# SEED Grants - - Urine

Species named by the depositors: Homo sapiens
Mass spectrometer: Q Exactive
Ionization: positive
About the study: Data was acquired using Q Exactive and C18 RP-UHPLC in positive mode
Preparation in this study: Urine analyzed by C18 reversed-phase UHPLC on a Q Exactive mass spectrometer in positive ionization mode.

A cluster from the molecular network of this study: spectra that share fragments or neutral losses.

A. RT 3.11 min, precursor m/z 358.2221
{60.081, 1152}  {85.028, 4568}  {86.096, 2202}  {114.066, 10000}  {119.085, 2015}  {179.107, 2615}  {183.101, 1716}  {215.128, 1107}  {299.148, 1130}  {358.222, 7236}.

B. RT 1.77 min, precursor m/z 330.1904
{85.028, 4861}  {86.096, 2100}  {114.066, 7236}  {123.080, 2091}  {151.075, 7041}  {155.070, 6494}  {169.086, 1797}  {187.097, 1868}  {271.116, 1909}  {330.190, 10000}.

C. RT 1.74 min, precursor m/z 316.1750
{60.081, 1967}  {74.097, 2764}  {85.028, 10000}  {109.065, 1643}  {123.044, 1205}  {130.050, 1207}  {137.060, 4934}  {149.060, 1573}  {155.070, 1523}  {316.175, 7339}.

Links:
B = C +CH2 (14.015)
A = B +C2H4 (28.032)

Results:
C: Level 3: CAR 8:2;O2 | C15H25NO6 | [M+H]+.
B: [M+H]+ of CAR 9:2;O2, C16H27NO6 (rule-based lipid annotation).
A: [M+H]+ of CAR 11:2;O2, C18H31NO6 (rule-based lipid annotation).
